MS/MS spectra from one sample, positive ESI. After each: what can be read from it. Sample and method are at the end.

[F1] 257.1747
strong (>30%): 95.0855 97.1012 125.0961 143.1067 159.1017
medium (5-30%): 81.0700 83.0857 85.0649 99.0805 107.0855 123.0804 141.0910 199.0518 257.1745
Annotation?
Fragment formulas: 159.1017 C8H15O3+, 143.1067 C8H15O2+, 125.0961 C8H13O+, 123.0804 C8H11O+, 97.1012 C7H13+, 95.0855 C7H11+. Ion formula C14H25O4+; adduct and structure open. Estimated probability 0.97. Observed at 6.8 min.

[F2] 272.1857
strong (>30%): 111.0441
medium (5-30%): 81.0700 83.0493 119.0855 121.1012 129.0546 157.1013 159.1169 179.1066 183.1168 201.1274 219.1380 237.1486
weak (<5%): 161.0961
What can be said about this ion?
Assigned ions: 219.1380 C14H19O2+, 111.0441 C6H7O2+. Ion formula C14H26NO4+; adduct and structure open. Estimated probability 1.00. Observed at 7.1 min.

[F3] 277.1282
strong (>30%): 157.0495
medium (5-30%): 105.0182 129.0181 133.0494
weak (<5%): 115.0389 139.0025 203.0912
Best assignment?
Losses: C3H6O2 (methyl acetate or propionic acid) to 203.0912. [M+H]+ of Triethyl citrate (C12H20O7); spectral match. CCOC(=O)CC(O)(CC(=O)OCC)C(=O)OCC. Belongs to Organic acids and derivatives > Carboxylic acids and derivatives. Observed at 7.0 min.

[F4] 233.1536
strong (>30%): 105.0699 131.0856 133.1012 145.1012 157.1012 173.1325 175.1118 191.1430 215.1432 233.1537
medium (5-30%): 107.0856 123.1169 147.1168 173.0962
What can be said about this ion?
Peaks explained: 215.1432 C15H19O+, 191.1430 C13H19O+, 175.1118 C12H15O+, 173.1325 C13H17+. Ion formula C15H21O2+; adduct and structure open. Estimated probability 1.00. Observed at 7.2 min.

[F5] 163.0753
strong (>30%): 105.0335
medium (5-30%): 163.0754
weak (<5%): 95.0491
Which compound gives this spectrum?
Fragment formulas: 105.0335 C7H5O+, 95.0491 C6H7O+. Ion formula C10H11O2+; adduct and structure open. Estimated probability 1.00. Observed at 7.1 min.

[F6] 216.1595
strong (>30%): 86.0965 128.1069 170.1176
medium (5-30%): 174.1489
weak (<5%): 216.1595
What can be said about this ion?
Fragment formulas: 174.1489 C9H20NO2+, 170.1176 C9H16NO2+, 128.1069 C7H14NO+, 86.0965 C5H12N+. Ethyl 3-(N-butylacetamido)propionate, CCCCN(CCC(=O)OCC)C(C)=O; C11H21NO3, [M+H]+. No standard was run. Class: Carboxylic acids and derivatives. Estimated probability 0.96. Observed at 7.0 min.
Structure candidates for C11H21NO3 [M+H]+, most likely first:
  0.96 Ethyl 3-(N-butylacetamido)propionate, CCCCN(CCC(=O)OCC)C(C)=O
  0.04 none of these

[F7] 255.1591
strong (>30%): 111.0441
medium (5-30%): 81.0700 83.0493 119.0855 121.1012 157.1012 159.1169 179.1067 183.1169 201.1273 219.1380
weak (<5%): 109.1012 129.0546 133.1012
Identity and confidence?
Ion formula C14H23O4+; adduct and structure open. Estimated probability 1.00. Observed at 7.1 min.

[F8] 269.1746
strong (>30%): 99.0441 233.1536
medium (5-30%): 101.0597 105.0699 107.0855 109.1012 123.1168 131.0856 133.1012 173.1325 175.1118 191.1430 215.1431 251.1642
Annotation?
Peaks explained: 233.1536 C15H21O2+, 191.1430 C13H19O+, 99.0441 C5H7O2+. Ion formula C15H25O4+; adduct and structure open. Estimated probability 1.00. Observed at 7.2 min.

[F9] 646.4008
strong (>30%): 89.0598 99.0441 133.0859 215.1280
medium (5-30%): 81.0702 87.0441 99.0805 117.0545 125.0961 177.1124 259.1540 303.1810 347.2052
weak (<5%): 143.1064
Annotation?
Ion C29H60NO14+, likely [M+NH4]+ of C29H56O14; structure open. Estimated probability 0.94. Observed at 6.9 min.
Structure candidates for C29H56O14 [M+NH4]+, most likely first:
  0.21 C#CCOCCOCCOCCOCCOCCOCCOCCOCCOCCOCCOCCOCCOCCO
  0.79 none of these

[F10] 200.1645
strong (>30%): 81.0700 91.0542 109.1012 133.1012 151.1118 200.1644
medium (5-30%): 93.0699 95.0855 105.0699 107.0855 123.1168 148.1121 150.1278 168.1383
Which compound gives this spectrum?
Assigned ions: 133.1012 C10H13+, 91.0542 C7H7+, 81.0700 C6H9+. Ion formula C11H22NO2+; adduct and structure open. Estimated probability 1.00. Observed at 6.8 min.

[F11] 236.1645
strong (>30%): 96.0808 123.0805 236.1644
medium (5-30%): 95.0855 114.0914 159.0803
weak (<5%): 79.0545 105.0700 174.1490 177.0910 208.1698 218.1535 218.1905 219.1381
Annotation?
Fragments: 123.0805 C8H11O+, 114.0914 C6H12NO+, 96.0808 C6H10N+. Ion formula C14H22NO2+; adduct and structure open. Estimated probability 0.99. Observed at 7.2 min.

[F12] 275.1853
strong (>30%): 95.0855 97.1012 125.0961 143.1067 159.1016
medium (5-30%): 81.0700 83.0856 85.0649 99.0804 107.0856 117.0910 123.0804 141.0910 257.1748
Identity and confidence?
Main product ions: 143.1067 C8H15O2+, 125.0961 C8H13O+, 97.1012 C7H13+, 95.0855 C7H11+. Ion C14H27O5+, likely [M+H]+ of C14H26O5; structure open. Estimated probability 0.89. Observed at 6.9 min.

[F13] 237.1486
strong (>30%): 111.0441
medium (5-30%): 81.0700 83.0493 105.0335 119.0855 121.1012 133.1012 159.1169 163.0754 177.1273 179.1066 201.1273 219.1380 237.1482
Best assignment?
Main product ions: 159.1169 C12H15+, 121.1012 C9H13+, 111.0441 C6H7O2+. Level 3: related to the [M+H]+ ion of 7-methylidene-10-oxo-4-propan-2-ylundec-5-enoic acid, C=C(C=CC(CCC(=O)O)C(C)C)CCC(C)=O, with -CH4 (-16.0313 Da). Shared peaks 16, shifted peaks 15. Formula C14H20O3, [M+H]+. The formula is firmer than the structure. Observed at 7.1 min.

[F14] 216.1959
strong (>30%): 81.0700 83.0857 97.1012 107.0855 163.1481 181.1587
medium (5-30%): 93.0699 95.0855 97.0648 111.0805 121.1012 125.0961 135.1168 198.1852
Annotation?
Peaks explained: 181.1587 C12H21O+, 163.1481 C12H19+. Ion formula C12H26NO2+; adduct and structure open. Estimated probability 1.00. Observed at 6.9 min.

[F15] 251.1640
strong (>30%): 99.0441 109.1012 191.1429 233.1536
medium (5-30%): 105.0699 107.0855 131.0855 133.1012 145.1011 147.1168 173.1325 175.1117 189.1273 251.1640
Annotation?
Assigned ions: 233.1536 C15H21O2+, 99.0441 C5H7O2+. Ion formula C15H23O3+; adduct and structure open. Estimated probability 1.00. Observed at 7.2 min.

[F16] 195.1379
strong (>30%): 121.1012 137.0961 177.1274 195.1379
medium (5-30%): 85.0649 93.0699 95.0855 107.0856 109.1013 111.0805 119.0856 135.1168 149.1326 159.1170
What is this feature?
Main product ions: 177.1274 C12H17O+, 137.0961 C9H13O+, 121.1012 C9H13+. Ion formula C12H19O2+; adduct and structure open. Estimated probability 1.00. Observed at 6.9 min.

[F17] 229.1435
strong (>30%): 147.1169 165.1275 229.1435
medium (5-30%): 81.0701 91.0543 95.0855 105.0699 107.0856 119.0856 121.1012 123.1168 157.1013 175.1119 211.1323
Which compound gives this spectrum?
Peaks explained: 165.1275 C11H17O+, 147.1169 C11H15+. [M+H]+ of C12H20O4. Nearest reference: FA 12:2;O2; the fit is partial. The places of the oxygens and of any double bond are not determined. Belongs to fatty acid. Observed at 7.0 min.

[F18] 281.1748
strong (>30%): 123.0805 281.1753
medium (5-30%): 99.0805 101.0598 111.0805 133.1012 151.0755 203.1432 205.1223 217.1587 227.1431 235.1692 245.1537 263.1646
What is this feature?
Fragments: 263.1646 C16H23O3+, 235.1692 C15H23O2+, 123.0805 C8H11O+, 99.0805 C6H11O+. Ion formula C16H25O4+; adduct and structure open. Estimated probability 1.00. Observed at 7.1 min.

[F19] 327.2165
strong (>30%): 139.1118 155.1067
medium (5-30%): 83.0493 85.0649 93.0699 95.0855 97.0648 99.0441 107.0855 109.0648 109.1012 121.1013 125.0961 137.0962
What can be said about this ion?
Peaks explained: 155.1067 C9H15O2+, 139.1118 C9H15O+, 97.0648 C6H9O+, 83.0493 C5H7O+. Ion formula C18H31O5+; adduct and structure open. Estimated probability 0.93. Observed at 7.2 min.

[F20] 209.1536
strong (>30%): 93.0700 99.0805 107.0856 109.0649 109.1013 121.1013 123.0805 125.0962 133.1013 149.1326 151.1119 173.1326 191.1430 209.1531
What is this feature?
Fragment formulas: 151.1119 C10H15O+, 133.1013 C10H13+, 107.0856 C8H11+. Ion formula C13H21O2+; adduct and structure open. Estimated probability 1.00. Observed at 7.1 min.

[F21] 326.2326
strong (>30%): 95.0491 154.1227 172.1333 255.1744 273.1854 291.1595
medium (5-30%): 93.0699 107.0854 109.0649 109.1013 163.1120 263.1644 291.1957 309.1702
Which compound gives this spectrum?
Fragment formulas: 273.1854 C18H25O2+, 255.1744 C18H23O+, 172.1333 C9H18NO2+, 163.1120 C11H15O+, 154.1227 C9H16NO+, 95.0491 C6H7O+. Ion formula C18H32NO4+; adduct and structure open. Estimated probability 1.00. Observed at 7.2 min.

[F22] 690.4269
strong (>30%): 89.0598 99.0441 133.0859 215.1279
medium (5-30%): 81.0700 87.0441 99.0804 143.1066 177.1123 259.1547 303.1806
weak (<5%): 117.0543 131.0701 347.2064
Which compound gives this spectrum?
Peaks explained: 99.0441 C5H7O2+, 89.0598 C4H9O2+. Ion C31H64NO15+, likely [M+NH4]+ of C31H60O15; structure open. Estimated probability 0.96. Observed at 7.0 min.
Structure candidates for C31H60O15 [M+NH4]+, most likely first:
  0.19 C#CCOCCOCCOCCOCCOCCOCCOCCOCCOCCOCCOCCOCCOCCOCCO
  0.06 C=CC(=O)OCCOCCOCCOCCOCCOCCOCCOCCOCCOCCOCCOCCOCCOCC
  0.75 none of these

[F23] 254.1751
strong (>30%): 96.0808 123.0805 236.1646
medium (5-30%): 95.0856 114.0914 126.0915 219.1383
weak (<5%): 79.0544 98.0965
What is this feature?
Fragments: 236.1646 C14H22NO2+, 96.0808 C6H10N+. Ion formula C14H24NO3+; adduct and structure open. Estimated probability 1.00. Observed at 7.2 min.

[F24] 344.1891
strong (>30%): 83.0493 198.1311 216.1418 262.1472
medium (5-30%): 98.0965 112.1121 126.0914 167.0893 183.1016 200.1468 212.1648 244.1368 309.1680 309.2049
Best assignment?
Fragments: 262.1472 C12H24NO3S+, 216.1418 C11H22NOS+, 198.1311 C11H20NS+, 83.0493 C5H7O+. Ion C17H30NO4S+, likely [M+H]+ of C17H29NO4S; structure open. Estimated probability 0.85. Observed at 6.8 min.

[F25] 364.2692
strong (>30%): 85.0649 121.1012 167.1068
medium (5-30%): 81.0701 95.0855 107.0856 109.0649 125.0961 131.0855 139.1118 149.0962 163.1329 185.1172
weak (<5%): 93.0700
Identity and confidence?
Peaks explained: 167.1068 C10H15O2+, 149.0962 C10H13O+, 121.1012 C9H13+, 109.0649 C7H9O+, 107.0856 C8H11+, 85.0649 C5H9O+. Ion C18H38NO6+, likely [M+NH4]+ of C18H34O6; structure open. Estimated probability 0.99. Observed at 7.2 min.

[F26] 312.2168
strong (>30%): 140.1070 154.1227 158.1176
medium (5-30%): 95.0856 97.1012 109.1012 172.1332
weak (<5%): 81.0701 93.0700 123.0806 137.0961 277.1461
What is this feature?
Assigned ions: 158.1176 C8H16NO2+, 140.1070 C8H14NO+. Ion formula C17H30NO4+; adduct and structure open. Estimated probability 1.00. Observed at 7.2 min.

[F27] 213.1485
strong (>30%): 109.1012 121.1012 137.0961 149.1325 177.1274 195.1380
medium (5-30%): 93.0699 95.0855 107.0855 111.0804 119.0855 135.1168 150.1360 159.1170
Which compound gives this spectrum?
Fragment formulas: 195.1380 C12H19O2+, 137.0961 C9H13O+, 121.1012 C9H13+. Ion C12H21O3+, likely [M+H]+ of C12H20O3; structure open. Estimated probability 0.93. Observed at 6.9 min.

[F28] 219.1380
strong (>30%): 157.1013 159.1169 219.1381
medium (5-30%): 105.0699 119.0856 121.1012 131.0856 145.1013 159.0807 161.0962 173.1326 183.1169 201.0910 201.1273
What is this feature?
Peaks explained: 201.1273 C14H17O+, 183.1169 C14H15+, 161.0962 C11H13O+, 159.1169 C12H15+, 159.0807 C11H11O+, 157.1013 C12H13+. Ion formula C14H19O2+; adduct and structure open. Possibly formed in the source. Estimated probability 1.00. Observed at 7.1 min.

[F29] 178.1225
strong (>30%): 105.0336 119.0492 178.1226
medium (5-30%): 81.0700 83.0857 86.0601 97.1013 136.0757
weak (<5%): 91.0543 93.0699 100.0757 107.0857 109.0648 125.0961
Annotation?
Assigned ions: 119.0492 C8H7O+, 105.0336 C7H5O+, 97.1013 C7H13+, 86.0601 C4H8NO+. Ion C11H16NO+, likely [M+H]+ of C11H15NO; structure open. Class: Benzene and substituted derivatives. Estimated probability 0.97. Observed at 7.0 min.

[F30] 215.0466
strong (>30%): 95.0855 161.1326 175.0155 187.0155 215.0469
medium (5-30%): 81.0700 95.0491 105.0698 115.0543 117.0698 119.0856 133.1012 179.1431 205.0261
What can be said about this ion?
Peaks explained: 187.0155 C7H8O4P+, 175.0155 C6H8O4P+. Ion C9H12O4P+, likely [M+H]+ of C9H11O4P; structure open. Estimated probability 0.91. Observed at 7.2 min.

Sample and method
Source given for the study: environmental samples
Acquired on: Q Exactive
Study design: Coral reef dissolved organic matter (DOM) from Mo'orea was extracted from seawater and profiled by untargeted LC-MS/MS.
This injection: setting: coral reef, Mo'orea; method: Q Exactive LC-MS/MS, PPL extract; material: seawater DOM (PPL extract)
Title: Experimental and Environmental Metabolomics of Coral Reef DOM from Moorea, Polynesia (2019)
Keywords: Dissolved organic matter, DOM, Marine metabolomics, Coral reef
